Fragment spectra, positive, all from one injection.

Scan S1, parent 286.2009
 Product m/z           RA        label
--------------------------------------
      57.070         0.07      C4H9+
      67.055         0.02
      69.070         0.04
      81.070         0.04
      83.086         0.02
      85.065         0.03
      95.086         0.10     C7H11+
     107.086         0.04
     109.002         0.02
     109.101         0.11     C8H13+
     121.102         0.03
     123.117         0.06     C9H15+
     125.097         0.02
     135.080         0.08    C9H11O+
     135.117         0.03
     137.096         0.07    C9H13O+
     139.076         0.03
     149.132         0.08    C11H17+
     151.148         0.06    C11H19+
     167.143         0.03
     171.080         0.03
     191.143         0.07 C13H19O+ (loss of C2H9NO3)
     193.059         0.03
     193.159         0.09 C13H21O+ (loss of C2H7NO3)
     195.101         0.02
     195.138         1.00 C12H19O2+ (loss of C3H9NO2)
     196.142         0.08
     213.127         0.09
     222.900         0.07
     226.254         0.03
     227.144         0.07
     237.149         0.03
     240.910         0.10
     268.263         0.05
     269.174         0.67 C15H25O4+ (loss of NH3)
     270.177         0.03
Ion formula C15H28NO4+; adduct and structure open. (p = 1.00). Eluted at 4.0 min.

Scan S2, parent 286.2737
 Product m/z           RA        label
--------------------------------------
      57.070         0.02
      69.070         0.02
      70.065         0.01
      71.086         0.02
      81.070         0.02
      83.086         0.01
      86.060         0.07    C4H8NO+
      95.086         0.02
     100.076         0.16   C5H10NO+
     109.101         0.01
     118.086         0.02
     222.900         0.01
     226.253         0.01
     240.910         0.02
     268.263         1.00 C17H34NO+ (loss of H2O)
     269.267         0.09
     286.275         0.27 C17H36NO2+ (precursor)
C17H36NO2+; most likely C17H35NO2 as [M+H]+. No structure assigned. (p = 0.89). Eluted at 3.8 min.

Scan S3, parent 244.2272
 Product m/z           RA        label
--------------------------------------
      55.055         0.20      C4H7+
      57.070         0.34      C4H9+
      67.055         0.11      C5H7+
      69.070         1.00      C5H9+
      71.086         0.25     C5H11+
      79.054         0.06      C6H7+
      81.070         0.29      C6H9+
      83.086         0.56     C6H11+
      85.101         0.14     C6H13+
      86.060         0.12
      93.070         0.14      C7H9+
      95.086         0.33     C7H11+
      97.065         0.20     C6H9O+
      97.101         0.53     C7H13+
     100.076         0.21   C5H10NO+
     107.086         0.18     C8H11+
     109.101         0.32     C8H13+
     111.081         0.17    C7H11O+
     111.117         0.38     C8H15+
     114.091         0.22   C6H12NO+
     121.101         0.35     C9H13+
     123.117         0.13     C9H15+
     125.096         0.16    C8H13O+
     125.133         0.07
     128.107         0.12   C7H14NO+
     135.117         0.37
     139.112         0.10
     142.123         0.06   C8H16NO+
     149.133         0.18 C11H17+ (loss of C3H13NO2)
     153.128         0.06
     184.206         0.07
     191.180         0.59 C14H23+ (loss of 2 H2O + NH3)
     209.190         0.49 C14H25O+ (loss of H2O + NH3)
     226.217         0.92 C14H28NO+ (loss of H2O)
     227.221         0.09
     244.226         0.07 C14H30NO2+ (precursor)
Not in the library, but it fragments like FA 14:1 offset by +17.0265 = +H3N. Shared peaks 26, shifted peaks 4. That gives C14H30NO2+. Reads as ammonia added, most simply the ammonium adduct of the same compound. The formula is firmer than the structure. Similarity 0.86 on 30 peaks. Eluted at 4.1 min.

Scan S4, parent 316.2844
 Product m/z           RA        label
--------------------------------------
      55.055         0.13      C4H7+
      57.070         0.48      C4H9+
      67.055         0.29      C5H7+
      69.070         0.57      C5H9+
      71.086         0.35     C5H11+
      80.948         0.09
      81.070         0.85      C6H9+
      83.086         0.70     C6H11+
      85.101         0.12     C6H13+
      93.070         0.14      C7H9+
      95.086         1.00     C7H11+
      97.101         0.65     C7H13+
     102.092         0.49
     107.086         0.34     C8H11+
     109.101         0.54     C8H13+
     111.081         0.10    C7H11O+
     111.117         0.27     C8H15+
     119.086         0.13     C9H11+
     121.101         0.27     C9H13+
     123.117         0.55     C9H15+
     133.065         0.30
     133.101         0.28    C10H13+
     135.117         0.13    C10H15+
     137.133         0.10    C10H17+
     141.128         0.14    C9H17O+
     147.117         0.33    C11H15+
     149.133         0.13    C11H17+
     155.143         0.11   C10H19O+
     158.117         0.10  C8H16NO2+
     161.132         0.28    C12H17+
     163.148         0.11    C12H19+
     245.227         0.38 C18H29+ (loss of H9NO3)
     263.237         0.34 C18H31O+ (loss of 2 H2O + NH3)
     281.247         0.09 C18H33O2+ (loss of H2O + NH3)
     298.273         0.11 C18H36NO2+ (loss of H2O)
     299.258         0.23 C18H35O3+ (loss of NH3)
Ion formula C18H38NO3+; adduct and structure open. (p = 1.00). Eluted at 3.8 min.

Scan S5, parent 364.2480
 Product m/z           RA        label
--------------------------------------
      55.055         0.01
      57.070         0.02
      69.070         0.01
      71.086         0.01
      80.948         0.09
      81.070         0.01
      83.086         0.05     C6H11+
      95.086         0.02
      97.101         0.02
     107.049         0.04     C7H7O+
     107.086         0.01
     109.102         0.01
     123.118         0.01
     134.060         0.56    C8H8NO+
     135.044         0.03
     135.064         0.01
     152.071         0.02
     155.930         0.01
     163.148         0.01
     166.086         1.00  C9H12NO2+
     167.089         0.03
     198.185         0.02
     332.220         0.02
     346.235         0.04
     346.310         0.01
     364.252         0.09 C21H34NO4+ (precursor)
Tentative composition C21H34NO4+. (p = 0.88). Eluted at 4.0 min.

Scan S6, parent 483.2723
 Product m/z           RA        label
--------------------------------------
      55.055         0.05      C4H7+
      57.034         0.03
      57.070         0.01
      67.055         0.05      C5H7+
      69.070         0.09      C5H9+
      71.086         0.01
      79.055         0.01
      80.948         0.03
      81.070         0.08      C6H9+
      83.086         0.08     C6H11+
      93.070         0.03
      95.086         0.09     C7H11+
      97.101         0.07     C7H13+
      98.984         0.07     H4O4P+
     101.071         0.01
     105.070         0.03
     107.086         0.04
     109.101         0.03
     111.080         0.01
     111.117         0.01
     121.101         0.07     C9H13+
     123.117         0.04
     135.117         0.06    C10H15+
     137.132         0.01
     149.133         0.01
     155.010         0.16   C3H8O5P+
     173.021         0.02
     211.036         0.01
     237.221         0.04
     311.258         1.00  C19H35O3+
     312.261         0.11
     447.252         0.04
C22H44O9P+; most likely C22H43O9P as [M+H]+. No structure assigned. (p = 0.96). Eluted at 4.1 min.

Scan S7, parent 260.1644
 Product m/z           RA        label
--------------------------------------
      57.070         0.04      C4H9+
      71.086         0.02
      83.086         0.02
      94.065         0.36     C6H8N+
      97.915         0.02
     109.101         0.02
     111.044         1.00    C6H7O2+
     112.048         0.02
     146.060         0.09    C9H8NO+
     158.098         0.04   C11H12N+
     172.953         0.03
     186.092         0.14 C12H12NO+ (loss of C4H10O)
     204.102         0.16 C12H14NO2+ (loss of C4H8)
     260.168         0.16
C16H22NO2+; most likely C16H21NO2 as [M+H]+. No structure assigned. Likely class: Benzene and substituted derivatives. (p = 0.88). Eluted at 4.2 min.

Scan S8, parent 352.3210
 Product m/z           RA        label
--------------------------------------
      57.070         0.32      C4H9+
      59.061         0.05
      67.055         0.48      C5H7+
      69.070         0.25      C5H9+
      71.086         0.16     C5H11+
      79.055         0.11      C6H7+
      80.948         0.16
      81.070         0.82      C6H9+
      83.086         0.32     C6H11+
      85.065         0.05     C5H9O+
      85.101         0.12     C6H13+
      93.070         0.25      C7H9+
      95.086         1.00     C7H11+
      97.101         0.23     C7H13+
      99.081         0.06    C6H11O+
     107.086         0.16     C8H11+
     109.101         0.72     C8H13+
     113.096         0.13    C7H13O+
     119.086         0.05     C9H11+
     121.101         0.28     C9H13+
     123.117         0.31     C9H15+
     127.112         0.06    C8H15O+
     133.101         0.11    C10H13+
     135.117         0.22    C10H15+
     137.133         0.15    C10H17+
     142.938         0.05
     145.101         0.05    C11H13+
     149.133         0.11    C11H17+
     161.133         0.05    C12H17+
     163.148         0.09    C12H19+
     175.148         0.11    C13H19+
     304.261         0.38
     311.127         0.06
     317.285         0.29 C22H37O+ (loss of H2O + NH3)
     335.294         0.79 C22H39O2+ (loss of NH3)
     336.299         0.10
Ion formula C22H42NO2+; adduct and structure open. (p = 1.00). Eluted at 4.0 min.

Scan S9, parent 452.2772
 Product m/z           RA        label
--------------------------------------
      55.055         0.03
      57.034         0.02
      57.070         0.03
      62.060         0.22    C2H8NO+
      67.055         0.04      C5H7+
      69.070         0.06      C5H9+
      71.086         0.02
      81.070         0.08      C6H9+
      83.086         0.07     C6H11+
      93.070         0.02
      95.086         0.08     C7H11+
      97.065         0.01
      97.101         0.06     C7H13+
      98.984         0.02
     107.086         0.03
     109.101         0.02
     121.101         0.05     C9H13+
     123.117         0.03
     135.117         0.05    C10H15+
     149.132         0.02
     155.011         0.08   C3H8O5P+
     216.064         0.02
     219.211         0.02
     237.221         0.04
     280.263         0.08  C18H34NO+
     311.257         1.00  C19H35O3+
     312.261         0.11
     391.223         0.02
     434.266         0.02
     447.347         0.03
[M+H]+ of LPE 16:1, C21H42NO7P (rule-based lipid annotation). The chain is known only by its carbons and double bonds. Eluted at 4.0 min.

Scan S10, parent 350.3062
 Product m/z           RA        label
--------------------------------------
      55.055         0.17      C4H7+
      57.070         0.27      C4H9+
      67.055         0.44      C5H7+
      69.070         0.33      C5H9+
      71.086         0.22     C5H11+
      79.055         0.09      C6H7+
      80.948         0.48
      81.070         0.85      C6H9+
      83.086         0.29     C6H11+
      91.054         0.11      C7H7+
      93.070         0.51      C7H9+
      95.086         0.77     C7H11+
      97.065         0.10     C6H9O+
      97.101         0.25     C7H13+
      99.081         0.18    C6H11O+
     105.070         0.16      C8H9+
     107.085         0.31     C8H11+
     109.101         0.49     C8H13+
     119.086         0.09     C9H11+
     121.101         0.65     C9H13+
     123.117         0.45     C9H15+
     133.101         0.24    C10H13+
     135.117         0.30    C10H15+
     143.094         0.21
     145.101         0.09    C11H13+
     147.117         0.21    C11H15+
     149.133         0.29    C11H17+
     161.132         0.10    C12H17+
     163.148         0.17    C12H19+
     202.107         0.42
     216.123         0.17
     243.147         0.20
     250.155         0.10
     315.269         0.33 C22H35O+ (loss of H2O + NH3)
     333.279         1.00 C22H37O2+ (loss of NH3)
     334.283         0.18
Ion formula C22H40NO2+; adduct and structure open. (p = 1.00). Eluted at 4.2 min.

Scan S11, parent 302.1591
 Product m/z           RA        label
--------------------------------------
      55.055         0.08      C4H7+
      56.050         0.08     C3H6N+
      56.063         0.04
      57.070         0.03
      67.055         0.03
      69.070         0.02
      70.065         0.02
      74.060         0.01
      81.070         0.10      C6H9+
      82.078         0.07
      83.049         0.37     C5H7O+
      83.086         0.04
      84.045         0.18    C4H6NO+
      85.065         0.01
      86.060         0.05    C4H8NO+
      88.039         0.01
      88.076         0.03
      95.086         0.03
      97.101         0.01
     102.055         0.02
     102.091         0.01
     106.086         0.03
     107.086         0.06     C8H11+
     112.088         0.02
     115.039         0.07    C5H7O3+
     120.066         0.04
     122.109         0.06
     123.117         1.00     C9H15+
     124.120         0.04
     125.096         0.10    C8H13O+
     133.049         0.02
     139.112         0.01
     140.120         0.02
     162.040         0.01
     170.118         0.03
     284.294         0.02
Ion formula C14H24NO6+; adduct and structure open. (p = 0.96). Eluted at 3.9 min.

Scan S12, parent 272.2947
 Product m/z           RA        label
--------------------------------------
      57.070         0.18      C4H9+
      62.061         0.24    C2H8NO+
      67.055         0.01      C5H7+
      69.070         0.04      C5H9+
      71.086         0.10     C5H11+
      81.070         0.07      C6H9+
      83.086         0.02     C6H11+
      85.101         0.06     C6H13+
      93.070         0.02
      95.086         0.06     C7H11+
      97.101         0.02     C7H13+
     107.086         0.03
     109.101         0.05     C8H13+
     111.117         0.01
     121.101         0.03
     123.117         0.04     C9H15+
     133.101         0.01
     135.117         0.03
     137.134         0.01
     147.117         0.01
     149.133         0.04
     161.133         0.01
     163.148         0.04
     175.148         0.01
     177.164         0.02
     189.165         0.01
     195.138         0.02
     199.097         0.01
     203.180         0.01
     217.195         0.02
     226.078         0.01
     230.139         0.01
     231.178         0.05
     254.248         0.03
     255.116         0.04
     272.295         1.00 C17H38NO+ (precursor)
C17H38NO+; most likely C17H37NO as [M+H]+. No structure assigned. (p = 0.94). Eluted at 4.1 min.

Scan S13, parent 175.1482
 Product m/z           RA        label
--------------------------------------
      57.070         0.34      C4H9+
      74.931         0.04
      87.044         0.01
      91.054         0.01
      92.900         0.03
     105.070         0.01
     107.086         0.01
     115.958         0.01
     119.086         0.03 C9H11+ (loss of C4H8)
     133.101         0.01
     133.927         0.03
     133.969         0.02
     147.117         0.11 C11H15+ (loss of C2H4)
     151.938         0.10
     151.978         0.01
     152.897         0.01
     169.949         0.01
     175.148         1.00 C13H19+ (precursor)
Ion formula C13H19+; adduct and structure open. (p = 1.00). Eluted at 3.8 min.

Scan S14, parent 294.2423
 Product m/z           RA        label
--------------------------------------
      55.055         0.25      C4H7+
      57.070         0.34      C4H9+
      67.055         0.41      C5H7+
      69.070         0.32      C5H9+
      71.086         1.00     C5H11+
      79.054         0.24      C6H7+
      80.948         0.65
      81.070         0.98      C6H9+
      82.945         0.33
      83.086         0.29     C6H11+
      89.060         0.26
      93.070         0.51      C7H9+
      95.049         0.31     C6H7O+
      95.086         0.76     C7H11+
      97.101         0.28     C7H13+
      99.081         1.00    C6H11O+
     102.091         0.31   C5H12NO+
     105.070         0.32      C8H9+
     107.086         0.37     C8H11+
     109.102         0.62     C8H13+
     119.086         0.36     C9H11+
     121.101         0.47     C9H13+
     123.117         0.49     C9H15+
     125.096         0.29    C8H13O+
     133.101         0.53    C10H13+
     135.117         0.45    C10H15+
     137.096         0.24    C9H13O+
     149.133         0.24    C11H17+
     151.112         0.72   C10H15O+
     161.133         0.57    C12H17+
     165.019         0.77
     179.144         0.43   C12H19O+
     193.138         0.31
     196.170         0.32 C12H22NO+ (loss of C6H10O)
     259.207         0.27 C18H27O+ (loss of H2O + NH3)
     277.215         0.60 C18H29O2+ (loss of NH3)
Ion formula C18H32NO2+; adduct and structure open. (p = 0.99). Eluted at 4.1 min.

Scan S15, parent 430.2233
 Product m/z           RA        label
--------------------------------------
      80.948         0.10
      89.046         0.02
      90.082         0.02
     119.085         0.04
     133.065         0.29     C9H9O+
     160.004         0.16 C3H7NNaO3S+
     178.015         1.00
     194.809         0.03
     412.212         0.22 C19H35NNaO5S+ (loss of H2O)
     430.224         0.23 C19H37NNaO6S+ (precursor)
C19H37NNaO6S+; most likely C19H37NO6S as [M+Na]+. No structure assigned. (p = 0.95). Eluted at 4.0 min.

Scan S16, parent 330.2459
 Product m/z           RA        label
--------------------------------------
      55.055         0.20      C4H7+
      57.070         0.34      C4H9+
      67.055         0.72      C5H7+
      69.070         0.43      C5H9+
      79.054         0.31      C6H7+
      81.070         1.00      C6H9+
      83.086         0.40     C6H11+
      87.026         0.63     C4H7S+
      93.070         0.51      C7H9+
      95.086         0.97     C7H11+
      97.010         0.17     C5H5S+
      97.101         0.23     C7H13+
     107.086         0.41     C8H11+
     109.101         0.53     C8H13+
     121.101         0.72     C9H13+
     123.117         0.30     C9H15+
     131.085         0.22    C10H11+
     133.101         0.26    C10H13+
     135.117         0.45    C10H15+
     137.132         0.16    C10H17+
     145.101         0.21    C11H13+
     147.117         0.18    C11H15+
     149.133         0.24    C11H17+
     157.105         0.17    C9H17S+
     159.117         0.28    C12H15+
     161.133         0.16    C12H17+
     163.148         0.20    C12H19+
     173.133         0.16    C13H17+
     177.164         0.36    C13H21+
     219.211         0.23    C16H27+
     243.211         0.47 C18H27+ (loss of H9NO2S)
     261.221         0.67 C18H29O+ (loss of H7NOS)
     267.215         0.18 C17H31S+ (loss of CH5NO2)
     277.197         0.21 C18H29S+ (loss of 2 H2O + NH3)
     295.208         0.80 C18H31OS+ (loss of H2O + NH3)
     313.218         0.29
Level 4: C18H35NO2S | [M+H]+. Eluted at 4.0 min.

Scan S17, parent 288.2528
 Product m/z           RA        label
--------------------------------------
      57.070         0.09      C4H9+
      67.055         0.01      C5H7+
      69.070         0.01
      70.065         0.09     C4H8N+
      71.086         0.05     C5H11+
      81.070         0.03      C6H9+
      83.086         0.02     C6H11+
      85.065         0.01
      85.101         0.02     C6H13+
      88.076         0.54   C4H10NO+
      95.086         0.06     C7H11+
     105.070         0.01
     106.086         1.00  C4H12NO2+
     107.085         0.01
     109.101         0.04     C8H13+
     123.117         0.01
     133.102         0.01
     155.016         0.01
     161.132         0.01
     227.201         0.18 C14H27O2+ (loss of C2H7NO)
     229.159         0.01
     242.906         0.01
     246.185         0.02
     247.080         0.01
     270.243         0.02 C16H32NO2+ (loss of H2O)
     270.279         0.03
     288.255         0.13 C16H34NO3+ (precursor)
[M+H]+ of Lauryl diethanolamide (C16H33NO3); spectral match. CCCCCCCCCCCC(=O)N(CCO)CCO Branching and double-bond position are not determined by this spectrum. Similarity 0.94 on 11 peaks. Eluted at 3.9 min.

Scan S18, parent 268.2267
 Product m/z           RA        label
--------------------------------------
      55.055         0.08      C4H7+
      57.070         0.19      C4H9+
      67.055         0.40      C5H7+
      69.070         0.23      C5H9+
      71.086         0.08     C5H11+
      77.006         0.08
      79.054         0.08      C6H7+
      81.070         0.87      C6H9+
      83.086         0.20     C6H11+
      93.070         0.23      C7H9+
      95.086         1.00     C7H11+
      97.102         0.12     C7H13+
     107.086         0.31     C8H11+
     109.101         0.66     C8H13+
     119.086         0.25     C9H11+
     121.101         0.38     C9H13+
     123.117         0.43     C9H15+
     133.101         0.21    C10H13+
     135.081         0.23    C9H11O+
     135.117         0.29    C10H15+
     145.101         0.07    C11H13+
     147.117         0.07    C11H15+
     149.132         0.19    C11H17+
     169.052         0.20
     178.057         0.08
     205.195         0.08 C15H25+ (loss of CH5NO2)
     209.154         0.06 C13H21O2+ (loss of C3H9N)
     215.179         0.06 C16H23+ (loss of 2 H2O + NH3)
     217.195         0.08
     218.200         0.07
     233.190         0.08 C16H25O+ (loss of H2O + NH3)
     236.088         0.09
     240.860         0.16
     251.201         0.43 C16H27O2+ (loss of NH3)
     252.096         0.20
     268.229         0.07 C16H30NO2+ (precursor)
Ion formula C16H30NO2+; adduct and structure open. (p = 0.97). Eluted at 3.9 min.

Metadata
Source given for the study: environmental samples
Acquired on: Q Exactive
Preparation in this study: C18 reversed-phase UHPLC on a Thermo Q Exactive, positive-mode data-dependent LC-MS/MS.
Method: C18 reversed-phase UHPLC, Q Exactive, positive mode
Dataset: EMP 500 Metabolomics
